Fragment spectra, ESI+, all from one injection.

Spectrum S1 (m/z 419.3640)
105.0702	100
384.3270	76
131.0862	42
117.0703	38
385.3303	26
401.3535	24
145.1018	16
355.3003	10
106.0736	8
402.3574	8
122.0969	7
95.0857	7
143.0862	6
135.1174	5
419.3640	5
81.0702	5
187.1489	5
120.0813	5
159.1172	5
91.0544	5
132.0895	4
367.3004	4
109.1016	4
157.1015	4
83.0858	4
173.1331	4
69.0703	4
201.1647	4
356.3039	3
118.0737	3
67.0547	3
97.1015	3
Likely formula C26H46N2O2 ([M+H]+, ion C26H47N2O2+). (p = 0.84). Eluted at 4.8 min.
Annotated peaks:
  419.3640: precursor
  401.3535: C26H45N2O+ loss of H2O
  384.3270: C26H42NO+ loss of H2O + NH3
  355.3003: C25H39O+ loss of CH8N2O
  187.1489: C14H19+
  173.1331: C13H17+
  159.1172: C12H15+
  157.1015: C12H13+
  145.1018: C11H13+
  143.0862: C11H11+
  135.1174: C10H15+
  131.0862: C10H11+
  122.0969: C8H12N+
  120.0813: C8H10N+
  117.0703: C9H9+
  109.1016: C8H13+
  105.0702: C8H9+
  95.0857: C7H11+
  91.0544: C7H7+
  83.0858: C6H11+
  81.0702: C6H9+
  69.0703: C5H9+

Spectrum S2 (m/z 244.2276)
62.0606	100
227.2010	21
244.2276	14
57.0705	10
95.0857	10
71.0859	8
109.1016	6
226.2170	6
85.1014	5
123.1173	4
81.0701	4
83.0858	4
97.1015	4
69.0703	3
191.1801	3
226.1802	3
Level 2: N-lauroylethanolamine | C14H29NO2 | [M+H]+ | CCCCCCCCCCCC(=O)NCCO Shorthand NAE 12:0. Chain, branch and double-bond positions are not determined. Compound class: Organic nitrogen compounds > Organonitrogen compounds. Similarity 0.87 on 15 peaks. Eluted at 4.9 min.
Annotated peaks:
  244.2276: precursor
  227.2010: C14H27O2+ loss of NH3
  226.2170: C14H28NO+ loss of H2O
  123.1173: C9H15+
  109.1016: C8H13+
  97.1015: C7H13+
  95.0857: C7H11+
  85.1014: C6H13+
  83.0858: C6H11+
  81.0701: C6H9+
  71.0859: C5H11+
  69.0703: C5H9+
  62.0606: C2H8NO+
  57.0705: C4H9+

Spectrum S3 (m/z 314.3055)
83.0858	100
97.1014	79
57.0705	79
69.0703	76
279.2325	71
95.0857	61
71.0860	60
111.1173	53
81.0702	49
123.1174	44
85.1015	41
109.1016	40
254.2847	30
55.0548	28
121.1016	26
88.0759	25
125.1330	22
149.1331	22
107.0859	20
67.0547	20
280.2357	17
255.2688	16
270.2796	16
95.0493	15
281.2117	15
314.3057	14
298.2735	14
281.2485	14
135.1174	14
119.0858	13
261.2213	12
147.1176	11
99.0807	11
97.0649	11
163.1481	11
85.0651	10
The ion is C19H40NO2+. (p = 0.99). Eluted at 4.9 min.
Annotated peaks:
  314.3057: precursor
  298.2735: C18H36NO2+ loss of CH4
  270.2796: C17H36NO+ loss of C2H4O
  255.2688: C17H35O+ loss of C2H5NO
  254.2847: C17H36N+ loss of C2H4O2
  163.1481: C12H19+
  149.1331: C11H17+
  147.1176: C11H15+
  135.1174: C10H15+
  125.1330: C9H17+
  123.1174: C9H15+
  121.1016: C9H13+
  119.0858: C9H11+
  111.1173: C8H15+
  109.1016: C8H13+
  107.0859: C8H11+
  99.0807: C6H11O+
  97.1014: C7H13+
  97.0649: C6H9O+
  95.0857: C7H11+
  95.0493: C6H7O+
  85.1015: C6H13+
  85.0651: C5H9O+
  83.0858: C6H11+
  81.0702: C6H9+
  71.0860: C5H11+
  69.0703: C5H9+
  67.0547: C5H7+
  57.0705: C4H9+
  55.0548: C4H7+

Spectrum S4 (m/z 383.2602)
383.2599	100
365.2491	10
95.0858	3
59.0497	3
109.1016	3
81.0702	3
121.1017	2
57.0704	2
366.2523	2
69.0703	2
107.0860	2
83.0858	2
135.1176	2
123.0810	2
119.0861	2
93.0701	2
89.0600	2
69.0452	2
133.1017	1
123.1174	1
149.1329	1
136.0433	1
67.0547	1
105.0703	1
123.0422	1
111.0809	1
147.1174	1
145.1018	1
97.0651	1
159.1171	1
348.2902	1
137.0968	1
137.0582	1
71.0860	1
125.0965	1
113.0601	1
Tentative composition C25H35O3+. (p = 0.82). Eluted at 4.9 min.
Annotated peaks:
  383.2599: precursor
  365.2491: C25H33O2+ loss of H2O
  159.1171: C12H15+
  149.1329: C11H17+
  147.1174: C11H15+
  145.1018: C11H13+
  137.0968: C9H13O+
  135.1176: C10H15+
  133.1017: C10H13+
  125.0965: C8H13O+
  123.1174: C9H15+
  123.0810: C8H11O+
  121.1017: C9H13+
  119.0861: C9H11+
  113.0601: C6H9O2+
  111.0809: C7H11O+
  109.1016: C8H13+
  107.0860: C8H11+
  105.0703: C8H9+
  97.0651: C6H9O+
  95.0858: C7H11+
  93.0701: C7H9+
  83.0858: C6H11+
  81.0702: C6H9+
  71.0860: C5H11+
  69.0703: C5H9+
  67.0547: C5H7+
  59.0497: C3H7O+
  57.0704: C4H9+

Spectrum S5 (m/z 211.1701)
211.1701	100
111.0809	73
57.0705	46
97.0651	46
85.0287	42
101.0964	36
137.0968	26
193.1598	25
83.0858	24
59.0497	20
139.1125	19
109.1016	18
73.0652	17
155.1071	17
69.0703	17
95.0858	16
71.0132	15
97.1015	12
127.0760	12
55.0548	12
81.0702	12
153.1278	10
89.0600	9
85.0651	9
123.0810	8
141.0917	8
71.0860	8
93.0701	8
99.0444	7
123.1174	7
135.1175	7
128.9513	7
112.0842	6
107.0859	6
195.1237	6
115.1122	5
The ion is C13H23O2+. (p = 1.00). Eluted at 4.9 min.
Annotated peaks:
  211.1701: precursor
  193.1598: C13H21O+ loss of H2O
  155.1071: C9H15O2+ loss of C4H8
  153.1278: C10H17O+ loss of C3H6O
  141.0917: C8H13O2+ loss of C5H10
  139.1125: C9H15O+ loss of C4H8O
  137.0968: C9H13O+ loss of C4H10O
  135.1175: C10H15+ loss of C3H8O2
  127.0760: C7H11O2+ loss of C6H12
  123.1174: C9H15+ loss of C4H8O2
  123.0810: C8H11O+ loss of C5H12O
  115.1122: C7H15O+ loss of C6H8O
  111.0809: C7H11O+
  109.1016: C8H13+
  107.0859: C8H11+
  101.0964: C6H13O+
  99.0444: C5H7O2+
  97.1015: C7H13+
  97.0651: C6H9O+
  95.0858: C7H11+
  93.0701: C7H9+
  85.0651: C5H9O+
  85.0287: C4H5O2+
  83.0858: C6H11+
  81.0702: C6H9+
  73.0652: C4H9O+
  71.0860: C5H11+
  71.0132: C3H3O2+
  69.0703: C5H9+
  59.0497: C3H7O+
  57.0705: C4H9+
  55.0548: C4H7+

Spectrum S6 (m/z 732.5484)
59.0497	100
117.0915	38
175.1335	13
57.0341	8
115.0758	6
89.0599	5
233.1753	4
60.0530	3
[M+NH4]+ of C36H74O13: PPG (12), CC(O)COC(C)COC(C)COC(C)COC(C)COC(C)COC(C)COC(C)COC(C)COC(C)COC(C)COC(C)CO. Likely class: Organooxygen compounds. (p = 0.95). Eluted at 5.0 min.
Possible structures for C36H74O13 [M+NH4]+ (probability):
  PPG (12), CC(O)COC(C)COC(C)COC(C)COC(C)COC(C)COC(C)COC(C)COC(C)COC(C)COC(C)COC(C)CO: 95%
  not listed: 5%
Annotated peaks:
  233.1753: C12H25O4+
  175.1335: C9H19O3+
  117.0915: C6H13O2+
  115.0758: C6H11O2+
  89.0599: C4H9O2+ (piece *COC(C)CO)
  59.0497: C3H7O+
  57.0341: C3H5O+

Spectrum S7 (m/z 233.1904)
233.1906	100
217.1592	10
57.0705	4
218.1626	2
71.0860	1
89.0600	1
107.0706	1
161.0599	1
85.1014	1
The ion is C16H25O+. (p = 0.93). Eluted at 5.0 min.
Annotated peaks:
  233.1906: precursor
  217.1592: C15H21O+ loss of CH4
  85.1014: C6H13+
  71.0860: C5H11+
  57.0705: C4H9+

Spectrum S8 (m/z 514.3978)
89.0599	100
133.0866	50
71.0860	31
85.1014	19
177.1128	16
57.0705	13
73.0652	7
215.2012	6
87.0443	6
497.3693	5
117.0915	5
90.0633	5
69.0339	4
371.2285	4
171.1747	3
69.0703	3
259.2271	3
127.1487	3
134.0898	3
Likely formula C25H52O9 ([M+NH4]+, ion C25H56NO9+). Likely class: Organooxygen compounds. (p = 0.95). Eluted at 5.0 min.
Possible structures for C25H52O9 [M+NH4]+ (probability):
  CCCCCCCCCOCCOCCOCCOCCOCCOCCOCCOCCO: 46%
  CC(C)CCCCCCOCCOCCOCCOCCOCCOCCOCCOCCO (in silico): 3%
  not listed: 51%
Annotated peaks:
  497.3693: C25H53O9+ loss of NH3
  215.2012: C13H27O2+
  177.1128: C8H17O4+
  133.0866: C6H13O3+
  117.0915: C6H13O2+
  89.0599: C4H9O2+
  87.0443: C4H7O2+
  85.1014: C6H13+
  73.0652: C4H9O+
  71.0860: C5H11+
  69.0339: C4H5O+
  57.0705: C4H9+

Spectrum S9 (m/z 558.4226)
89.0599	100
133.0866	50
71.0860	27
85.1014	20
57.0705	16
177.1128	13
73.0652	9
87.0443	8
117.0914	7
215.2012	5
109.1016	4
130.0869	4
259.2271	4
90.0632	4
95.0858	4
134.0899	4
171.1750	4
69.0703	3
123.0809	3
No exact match. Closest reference: Polidocanol, CCCCCCCCCCCCOCCOCCOCCOCCOCCOCCOCCOCCOCCO ([M+NH4]+ 600.4681), shifted by -42.0470 (-C3H6). (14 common, 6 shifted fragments) So [M+NH4]+ of C27H56O10. Suggests C3H6 fewer (shorter chain). The link is tentative. Eluted at 5.0 min.
Annotated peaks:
  259.2271: C15H31O3+
  215.2012: C13H27O2+
  177.1128: C8H17O4+
  171.1750: C11H23O+
  133.0866: C6H13O3+
  117.0914: C6H13O2+
  89.0599: C4H9O2+
  87.0443: C4H7O2+
  85.1014: C6H13+
  73.0652: C4H9O+
  71.0860: C5H11+
  69.0703: C5H9+
  57.0705: C4H9+

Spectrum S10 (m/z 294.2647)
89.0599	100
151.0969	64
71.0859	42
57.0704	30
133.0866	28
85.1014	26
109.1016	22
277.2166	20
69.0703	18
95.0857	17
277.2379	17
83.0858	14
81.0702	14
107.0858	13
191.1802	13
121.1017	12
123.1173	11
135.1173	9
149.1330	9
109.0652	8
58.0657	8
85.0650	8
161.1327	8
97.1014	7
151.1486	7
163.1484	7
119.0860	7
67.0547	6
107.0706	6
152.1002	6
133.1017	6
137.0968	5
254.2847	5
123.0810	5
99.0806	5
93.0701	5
Likely formula C15H32O4 ([M+NH4]+, ion C15H36NO4+). Likely class: Organooxygen compounds. (p = 0.92). Eluted at 5.0 min.
Possible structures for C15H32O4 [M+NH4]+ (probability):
  2-[2-(2-nonoxyethoxy)ethoxy]ethanol, CCCCCCCCCOCCOCCOCCO: 52%
  2-[2-[2-(7-methyloctoxy)ethoxy]ethoxy]ethanol, CC(C)CCCCCCOCCOCCOCCO: 3%
  not listed: 45%
Annotated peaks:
  277.2379: C15H33O4+ loss of NH3
  191.1802: C14H23+
  163.1484: C12H19+
  161.1327: C12H17+
  151.1486: C11H19+
  151.0969: C6H15O4+
  149.1330: C11H17+
  137.0968: C9H13O+
  135.1173: C10H15+
  133.1017: C10H13+
  123.1173: C9H15+
  123.0810: C8H11O+
  121.1017: C9H13+
  119.0860: C9H11+
  109.1016: C8H13+
  109.0652: C7H9O+
  107.0858: C8H11+
  107.0706: C4H11O3+
  99.0806: C6H11O+
  97.1014: C7H13+
  95.0857: C7H11+
  93.0701: C7H9+
  85.1014: C6H13+
  85.0650: C5H9O+
  83.0858: C6H11+
  81.0702: C6H9+
  71.0859: C5H11+
  69.0703: C5H9+
  67.0547: C5H7+
  57.0704: C4H9+

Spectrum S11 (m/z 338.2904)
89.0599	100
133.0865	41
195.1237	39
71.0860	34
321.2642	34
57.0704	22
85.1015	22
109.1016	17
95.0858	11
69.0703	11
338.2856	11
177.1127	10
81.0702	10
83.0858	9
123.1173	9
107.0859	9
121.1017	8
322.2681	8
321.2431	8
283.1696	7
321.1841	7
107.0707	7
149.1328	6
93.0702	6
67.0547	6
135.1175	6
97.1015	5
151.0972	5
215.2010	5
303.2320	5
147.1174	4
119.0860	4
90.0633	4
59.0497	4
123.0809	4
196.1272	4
Likely formula C17H36O5 ([M+NH4]+, ion C17H40NO5+). Likely class: Organooxygen compounds. (p = 0.95). Eluted at 5.0 min.
Possible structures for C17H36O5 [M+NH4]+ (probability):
  2-[2-[2-(2-nonoxyethoxy)ethoxy]ethoxy]ethanol, CCCCCCCCCOCCOCCOCCOCCO: 29%
  2-[2-[2-[2-(7-methyloctoxy)ethoxy]ethoxy]ethoxy]ethanol, CC(C)CCCCCCOCCOCCOCCOCCO: 18%
  2-[2-[2-[2-(6-methyloctoxy)ethoxy]ethoxy]ethoxy]ethanol, CCC(C)CCCCCOCCOCCOCCOCCO: 9%
  not listed: 44%
Annotated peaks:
  321.2642: C17H37O5+ loss of NH3
  195.1237: C8H19O5+
  151.0972: C6H15O4+
  149.1328: C11H17+
  147.1174: C11H15+
  135.1175: C10H15+
  123.1173: C9H15+
  123.0809: C8H11O+
  121.1017: C9H13+
  119.0860: C9H11+
  109.1016: C8H13+
  107.0859: C8H11+
  107.0707: C4H11O3+
  97.1015: C7H13+
  95.0858: C7H11+
  93.0702: C7H9+
  85.1015: C6H13+
  83.0858: C6H11+
  81.0702: C6H9+
  71.0860: C5H11+
  69.0703: C5H9+
  67.0547: C5H7+
  59.0497: C3H7O+
  57.0704: C4H9+

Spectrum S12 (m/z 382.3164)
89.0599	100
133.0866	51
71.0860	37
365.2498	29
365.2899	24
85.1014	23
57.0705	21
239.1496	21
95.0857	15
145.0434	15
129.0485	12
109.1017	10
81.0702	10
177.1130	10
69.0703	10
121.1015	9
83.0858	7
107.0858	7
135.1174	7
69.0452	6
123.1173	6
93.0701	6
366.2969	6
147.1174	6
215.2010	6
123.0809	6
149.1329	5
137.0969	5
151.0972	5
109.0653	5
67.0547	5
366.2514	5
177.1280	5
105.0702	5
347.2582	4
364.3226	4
Likely formula C19H40O6 ([M+NH4]+, ion C19H44NO6+). Likely class: Organooxygen compounds. (p = 0.95). Eluted at 5.0 min.
Possible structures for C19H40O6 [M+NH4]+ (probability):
  3,6,9,12,15-Pentaoxatetracosan-1-ol, CCCCCCCCCOCCOCCOCCOCCOCCO: 31%
  CC(C)CCCCCCOCCOCCOCCOCCOCCO: 6%
  CCC(C)CCCCCOCCOCCOCCOCCOCCO: 5%
  not listed: 58%
Annotated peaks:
  365.2899: C19H41O6+ loss of NH3
  239.1496: C10H23O6+
  177.1280: C12H17O+
  177.1130: C8H17O4+
  151.0972: C6H15O4+
  149.1329: C11H17+
  147.1174: C11H15+
  137.0969: C9H13O+
  135.1174: C10H15+
  133.0866: C6H13O3+
  123.1173: C9H15+
  123.0809: C8H11O+
  121.1015: C9H13+
  109.1017: C8H13+
  109.0653: C7H9O+
  107.0858: C8H11+
  105.0702: C8H9+
  95.0857: C7H11+
  93.0701: C7H9+
  89.0599: C4H9O2+
  85.1014: C6H13+
  83.0858: C6H11+
  81.0702: C6H9+
  71.0860: C5H11+
  69.0703: C5H9+
  67.0547: C5H7+
  57.0705: C4H9+

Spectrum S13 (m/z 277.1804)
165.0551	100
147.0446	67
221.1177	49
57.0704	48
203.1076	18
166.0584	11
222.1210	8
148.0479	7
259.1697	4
The ion is C17H25O3+. Likely class: Cinnamic acids and derivatives. (p = 1.00). Eluted at 5.0 min.
Annotated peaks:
  259.1697: C17H23O2+ loss of H2O
  221.1177: C13H17O3+ loss of C4H8
  203.1076: C13H15O2+ loss of C4H10O
  165.0551: C9H9O3+
  147.0446: C9H7O2+
  57.0704: C4H9+

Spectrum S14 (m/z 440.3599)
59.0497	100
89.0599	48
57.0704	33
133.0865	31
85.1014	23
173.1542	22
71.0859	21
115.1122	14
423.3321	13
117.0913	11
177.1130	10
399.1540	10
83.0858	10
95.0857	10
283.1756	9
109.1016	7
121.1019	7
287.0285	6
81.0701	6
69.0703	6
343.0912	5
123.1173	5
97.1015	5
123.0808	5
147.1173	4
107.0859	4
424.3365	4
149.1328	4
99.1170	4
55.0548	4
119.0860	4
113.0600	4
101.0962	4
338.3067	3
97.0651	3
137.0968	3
Likely formula C22H46O7 ([M+NH4]+, ion C22H50NO7+). Likely class: Organooxygen compounds. (p = 0.94). Eluted at 5.1 min.
Possible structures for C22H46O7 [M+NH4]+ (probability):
  CCCCCCCCCCOCCOCCOCCOCCOCCOCCO: 44%
  CC(C)CCCCCCCOCCOCCOCCOCCOCCOCCO: 7%
  not listed: 49%
Annotated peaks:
  423.3321: C22H47O7+ loss of NH3
  283.1756: C12H27O7+
  177.1130: C8H17O4+
  173.1542: C10H21O2+
  147.1173: C11H15+
  133.0865: C6H13O3+
  123.1173: C9H15+
  123.0808: C8H11O+
  121.1019: C9H13+
  117.0913: C6H13O2+
  115.1122: C7H15O+
  109.1016: C8H13+
  97.1015: C7H13+
  95.0857: C7H11+
  89.0599: C4H9O2+
  85.1014: C6H13+
  83.0858: C6H11+
  81.0701: C6H9+
  71.0859: C5H11+
  69.0703: C5H9+
  59.0497: C3H7O+
  57.0704: C4H9+

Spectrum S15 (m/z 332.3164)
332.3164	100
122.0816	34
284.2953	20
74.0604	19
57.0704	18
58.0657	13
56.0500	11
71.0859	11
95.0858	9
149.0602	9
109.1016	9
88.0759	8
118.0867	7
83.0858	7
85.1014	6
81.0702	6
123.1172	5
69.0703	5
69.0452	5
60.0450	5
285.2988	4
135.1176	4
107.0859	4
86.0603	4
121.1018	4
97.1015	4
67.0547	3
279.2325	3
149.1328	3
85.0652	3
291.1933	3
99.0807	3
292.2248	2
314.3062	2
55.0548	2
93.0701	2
Tentative composition C19H42NO3+. (p = 0.61). Eluted at 5.1 min.
Annotated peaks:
  332.3164: precursor
  314.3062: C19H40NO2+ loss of H2O
  284.2953: C18H38NO+ loss of CH4O2
  149.1328: C11H17+
  135.1176: C10H15+
  123.1172: C9H15+
  122.0816: C4H12NO3+
  121.1018: C9H13+
  118.0867: C5H12NO2+
  109.1016: C8H13+
  107.0859: C8H11+
  99.0807: C6H11O+
  97.1015: C7H13+
  95.0858: C7H11+
  93.0701: C7H9+
  88.0759: C4H10NO+
  86.0603: C4H8NO+
  85.1014: C6H13+
  85.0652: C5H9O+
  83.0858: C6H11+
  81.0702: C6H9+
  74.0604: C3H8NO+
  71.0859: C5H11+
  69.0703: C5H9+
  67.0547: C5H7+
  60.0450: C2H6NO+
  58.0657: C3H8N+
  57.0704: C4H9+
  56.0500: C3H6N+
  55.0548: C4H7+

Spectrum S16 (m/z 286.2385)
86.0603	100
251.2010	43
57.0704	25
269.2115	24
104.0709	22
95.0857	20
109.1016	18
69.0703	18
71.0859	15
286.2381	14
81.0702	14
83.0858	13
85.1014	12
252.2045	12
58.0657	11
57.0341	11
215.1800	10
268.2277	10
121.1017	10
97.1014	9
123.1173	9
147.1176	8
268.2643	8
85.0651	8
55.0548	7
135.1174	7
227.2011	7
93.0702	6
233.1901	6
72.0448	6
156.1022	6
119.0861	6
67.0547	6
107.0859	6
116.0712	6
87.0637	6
The ion is C16H32NO3+. (p = 1.00). Eluted at 5.1 min.
Annotated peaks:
  286.2381: precursor
  269.2115: C16H29O3+ loss of NH3
  268.2277: C16H30NO2+ loss of H2O
  251.2010: C16H27O2+ loss of H2O + NH3
  233.1901: C16H25O+ loss of 2 H2O + NH3
  227.2011: C14H27O2+ loss of C2H5NO
  215.1800: C16H23+ loss of H9NO3
  156.1022: C8H14NO2+
  147.1176: C11H15+
  135.1174: C10H15+
  123.1173: C9H15+
  121.1017: C9H13+
  119.0861: C9H11+
  109.1016: C8H13+
  107.0859: C8H11+
  97.1014: C7H13+
  95.0857: C7H11+
  93.0702: C7H9+
  85.1014: C6H13+
  85.0651: C5H9O+
  83.0858: C6H11+
  81.0702: C6H9+
  71.0859: C5H11+
  69.0703: C5H9+
  67.0547: C5H7+
  57.0704: C4H9+
  57.0341: C3H5O+
  55.0548: C4H7+

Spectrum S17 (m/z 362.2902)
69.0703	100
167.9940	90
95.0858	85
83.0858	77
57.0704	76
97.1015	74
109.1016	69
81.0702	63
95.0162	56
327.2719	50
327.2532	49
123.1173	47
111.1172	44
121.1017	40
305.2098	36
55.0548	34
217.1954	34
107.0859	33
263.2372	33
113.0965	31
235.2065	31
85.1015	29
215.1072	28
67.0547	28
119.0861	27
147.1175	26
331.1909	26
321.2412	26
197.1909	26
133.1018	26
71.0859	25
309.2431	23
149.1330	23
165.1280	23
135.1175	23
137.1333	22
Likely formula C19H36O5 ([M+NH4]+, ion C19H40NO5+). (p = 1.00). Eluted at 5.1 min.
Possible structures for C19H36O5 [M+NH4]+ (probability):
  bempedoic acid, CC(C)(CCCCCC(O)CCCCCC(C)(C)C(=O)O)C(=O)O: 17%
  not listed: 83%
Annotated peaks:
  327.2532: C19H35O4+ loss of H2O + NH3
  309.2431: C19H33O3+ loss of 2 H2O + NH3
  263.2372: C18H31O+ loss of CH9NO4
  235.2065: C16H27O+
  217.1954: C16H25+
  197.1909: C13H25O+
  165.1280: C11H17O+
  149.1330: C11H17+
  147.1175: C11H15+
  137.1333: C10H17+
  135.1175: C10H15+
  133.1018: C10H13+
  123.1173: C9H15+
  121.1017: C9H13+
  119.0861: C9H11+
  113.0965: C7H13O+
  111.1172: C8H15+
  109.1016: C8H13+
  107.0859: C8H11+
  97.1015: C7H13+
  95.0858: C7H11+
  85.1015: C6H13+
  83.0858: C6H11+
  81.0702: C6H9+
  71.0859: C5H11+
  69.0703: C5H9+
  67.0547: C5H7+
  57.0704: C4H9+
  55.0548: C4H7+

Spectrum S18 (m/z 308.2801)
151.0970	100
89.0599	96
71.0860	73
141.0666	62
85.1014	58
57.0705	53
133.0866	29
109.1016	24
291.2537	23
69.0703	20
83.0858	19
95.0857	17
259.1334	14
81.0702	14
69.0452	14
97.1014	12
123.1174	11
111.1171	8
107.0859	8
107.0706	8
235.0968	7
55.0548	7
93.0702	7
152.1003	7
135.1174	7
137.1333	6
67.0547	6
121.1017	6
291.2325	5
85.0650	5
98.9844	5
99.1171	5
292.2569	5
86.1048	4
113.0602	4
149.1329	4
Likely formula C16H34O4 ([M+NH4]+, ion C16H38NO4+). Likely class: Organooxygen compounds. (p = 0.94). Eluted at 5.1 min.
Possible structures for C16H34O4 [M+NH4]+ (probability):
  2-[2-(2-decoxyethoxy)ethoxy]ethanol, CCCCCCCCCCOCCOCCOCCO: 32%
  2-[2-[2-(7-methylnonoxy)ethoxy]ethoxy]ethanol, CCC(C)CCCCCCOCCOCCOCCO: 6%
  2-[2-[2-(8-methylnonoxy)ethoxy]ethoxy]ethanol, CC(C)CCCCCCCOCCOCCOCCO: 5%
  2-[2-[2-(3-methylnonoxy)ethoxy]ethoxy]ethanol, CCCCCCC(C)CCOCCOCCOCCO: 4%
  2-[2-[2-(2-methylnonoxy)ethoxy]ethoxy]ethanol, CCCCCCCC(C)COCCOCCOCCO: 3%
  not listed: 50%
Annotated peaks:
  291.2537: C16H35O4+ loss of NH3
  151.0970: C6H15O4+
  149.1329: C11H17+
  137.1333: C10H17+
  135.1174: C10H15+
  123.1174: C9H15+
  121.1017: C9H13+
  113.0602: C6H9O2+
  111.1171: C8H15+
  109.1016: C8H13+
  107.0859: C8H11+
  107.0706: C4H11O3+
  99.1171: C7H15+
  97.1014: C7H13+
  95.0857: C7H11+
  93.0702: C7H9+
  85.1014: C6H13+
  85.0650: C5H9O+
  83.0858: C6H11+
  81.0702: C6H9+
  71.0860: C5H11+
  69.0703: C5H9+
  67.0547: C5H7+
  57.0705: C4H9+
  55.0548: C4H7+

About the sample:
Instrument: Q-Exactive
This injection: run type: blank
Study: assorted dataset
Accession: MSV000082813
